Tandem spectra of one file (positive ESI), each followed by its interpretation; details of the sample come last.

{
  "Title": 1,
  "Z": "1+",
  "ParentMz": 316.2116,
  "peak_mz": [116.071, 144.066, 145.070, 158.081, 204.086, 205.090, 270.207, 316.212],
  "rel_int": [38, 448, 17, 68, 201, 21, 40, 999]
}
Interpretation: Ion C16H30NO5+, likely [M+H]+ of C16H29NO5; structure open. Eluted at 2.7 min.
Annotated peaks: m/z 116.071 C5H10NO2+; m/z 144.066 C6H10NO3+; m/z 158.081 C7H12NO3+; m/z 204.086 C8H14NO5+; m/z 270.207 C15H28NO3+; m/z 316.212 C16H30NO5+ precursor

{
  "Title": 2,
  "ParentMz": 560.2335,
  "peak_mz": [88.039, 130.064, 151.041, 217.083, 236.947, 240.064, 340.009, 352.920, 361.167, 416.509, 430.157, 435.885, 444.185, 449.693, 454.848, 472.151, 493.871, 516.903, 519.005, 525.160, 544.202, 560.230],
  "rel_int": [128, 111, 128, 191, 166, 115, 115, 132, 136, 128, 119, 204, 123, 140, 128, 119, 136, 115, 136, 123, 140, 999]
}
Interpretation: No annotation. Eluted at 2.1 min.

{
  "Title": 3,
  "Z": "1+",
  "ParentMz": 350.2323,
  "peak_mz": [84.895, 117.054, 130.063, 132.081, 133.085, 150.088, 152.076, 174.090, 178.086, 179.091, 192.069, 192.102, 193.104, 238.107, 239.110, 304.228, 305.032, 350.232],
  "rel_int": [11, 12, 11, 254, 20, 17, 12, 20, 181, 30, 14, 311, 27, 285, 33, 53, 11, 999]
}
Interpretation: Ion C20H32NO4+, likely [M+H]+ of C20H31NO4; structure open. Eluted at 3.1 min.
Annotated peaks: m/z 132.081 C9H10N+; m/z 174.090 C11H12NO+; m/z 178.086 C10H12NO2+; m/z 192.102 C11H14NO2+; m/z 238.107 C12H16NO4+; m/z 304.228 C19H30NO2+; m/z 350.232 C20H32NO4+ precursor
Ranked candidates for C20H31NO4 [M+H]+: CCCCC(CC)COC(=O)CCNC(Cc1ccccc1)C(=O)O (in silico) 0.16; other 0.84

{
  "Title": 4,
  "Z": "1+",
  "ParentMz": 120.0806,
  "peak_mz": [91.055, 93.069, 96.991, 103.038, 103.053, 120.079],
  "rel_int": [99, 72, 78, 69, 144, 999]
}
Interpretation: Composition C8H10N+; not identified further. Eluted at 1.4 min.
Annotated peaks: m/z 91.055 C7H7+; m/z 93.069 C7H9+; m/z 103.053 C8H7+; m/z 120.079 C8H10N+ precursor

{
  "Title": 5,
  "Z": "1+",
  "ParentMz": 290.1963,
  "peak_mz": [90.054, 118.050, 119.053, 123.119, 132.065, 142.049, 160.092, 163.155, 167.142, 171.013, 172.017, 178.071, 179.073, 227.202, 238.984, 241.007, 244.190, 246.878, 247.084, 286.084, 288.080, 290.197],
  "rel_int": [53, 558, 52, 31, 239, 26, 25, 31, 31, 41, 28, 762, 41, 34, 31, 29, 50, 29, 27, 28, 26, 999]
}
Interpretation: Ion C14H28NO5+, likely [M+H]+ of C14H27NO5; structure open. Eluted at 2.7 min.
Annotated peaks: m/z 90.054 C3H8NO2+; m/z 118.050 C4H8NO3+; m/z 132.065 C5H10NO3+; m/z 167.142 C11H19O+; m/z 178.071 C6H12NO5+; m/z 244.190 C13H26NO3+; m/z 290.197 C14H28NO5+ precursor

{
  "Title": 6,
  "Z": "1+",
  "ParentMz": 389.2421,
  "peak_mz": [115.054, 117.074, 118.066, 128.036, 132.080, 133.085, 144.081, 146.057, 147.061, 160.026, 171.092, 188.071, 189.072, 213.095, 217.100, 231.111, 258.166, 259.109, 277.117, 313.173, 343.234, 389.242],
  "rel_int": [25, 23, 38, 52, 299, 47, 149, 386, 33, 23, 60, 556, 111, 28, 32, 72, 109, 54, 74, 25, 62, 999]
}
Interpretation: Ion C22H33N2O4+, likely [M+H]+ of C22H32N2O4; structure open. Eluted at 3.1 min.
Annotated peaks: m/z 115.054 C9H7+; m/z 118.066 C8H8N+; m/z 132.080 C9H10N+; m/z 144.081 C10H10N+; m/z 171.092 C11H11N2+; m/z 188.071 C11H10NO2+; m/z 231.111 C13H15N2O2+; m/z 259.109 C14H15N2O3+; m/z 277.117 C14H17N2O4+; m/z 389.242 C22H33N2O4+ precursor
Ranked candidates for C22H32N2O4 [M+H]+: CCCCCCCCOC(=O)CCNC(Cc1c[nH]c2ccccc12)C(=O)O (in silico) 0.09; CCCCC(CC)COC(=O)CCNC(Cc1c[nH]c2ccccc12)C(=O)O (in silico) 0.08; other 0.83

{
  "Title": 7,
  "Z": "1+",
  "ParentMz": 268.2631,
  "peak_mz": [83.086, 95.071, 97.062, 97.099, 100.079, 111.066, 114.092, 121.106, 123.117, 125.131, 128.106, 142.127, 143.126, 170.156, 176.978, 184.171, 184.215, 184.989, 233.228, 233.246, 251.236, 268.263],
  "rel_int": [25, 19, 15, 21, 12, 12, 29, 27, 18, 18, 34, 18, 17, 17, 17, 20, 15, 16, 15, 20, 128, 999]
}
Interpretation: Composition C17H34NO+; not identified further. Eluted at 6.2 min.
Annotated peaks: m/z 83.086 C6H11+; m/z 114.092 C6H12NO+; m/z 123.117 C9H15+; m/z 125.131 C9H17+; m/z 128.106 C7H14NO+; m/z 184.171 C11H22NO+; m/z 251.236 C17H31O+; m/z 268.263 C17H34NO+ precursor

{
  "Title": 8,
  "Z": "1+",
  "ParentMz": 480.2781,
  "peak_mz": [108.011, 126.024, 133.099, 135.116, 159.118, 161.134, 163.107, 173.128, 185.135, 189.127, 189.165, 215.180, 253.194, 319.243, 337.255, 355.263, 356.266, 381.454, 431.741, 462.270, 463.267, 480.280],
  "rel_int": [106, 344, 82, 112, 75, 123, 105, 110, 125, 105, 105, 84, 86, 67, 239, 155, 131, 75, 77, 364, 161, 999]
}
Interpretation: Composition C26H42NO5S+; not identified further. May be an in-source fragment. Eluted at 2.5 min.
Annotated peaks: m/z 108.011 C2H6NO2S+; m/z 135.116 C10H15+; m/z 159.118 C12H15+; m/z 161.134 C9H21S+; m/z 185.135 C11H21S+; m/z 189.127 C13H17O+; m/z 189.165 C14H21+; m/z 215.180 C16H23+; m/z 253.194 C19H25+; m/z 337.255 C21H37OS+; m/z 462.270 C26H40NO4S+; m/z 480.280 C26H42NO5S+ precursor

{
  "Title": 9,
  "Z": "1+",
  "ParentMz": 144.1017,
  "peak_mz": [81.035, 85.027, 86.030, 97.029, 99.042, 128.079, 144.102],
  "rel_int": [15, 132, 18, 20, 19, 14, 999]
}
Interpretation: Composition C7H14NO2+; not identified further. Eluted at 0.3 min.
Annotated peaks: m/z 81.035 C5H5O+; m/z 85.027 C4H5O2+; m/z 144.102 C7H14NO2+ precursor

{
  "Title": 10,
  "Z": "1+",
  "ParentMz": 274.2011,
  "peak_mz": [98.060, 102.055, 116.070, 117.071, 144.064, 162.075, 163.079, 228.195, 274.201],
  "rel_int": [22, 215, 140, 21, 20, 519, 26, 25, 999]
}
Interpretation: Ion C14H28NO4+, likely [M+H]+ of C14H27NO4; structure open. Eluted at 2.7 min.
Annotated peaks: m/z 98.060 C5H8NO+; m/z 102.055 C4H8NO2+; m/z 116.070 C5H10NO2+; m/z 162.075 C6H12NO4+; m/z 228.195 C13H26NO2+; m/z 274.201 C14H28NO4+ precursor

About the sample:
Source: Mus musculus
MS platform: maXis
Project: CalTech murine model autism study
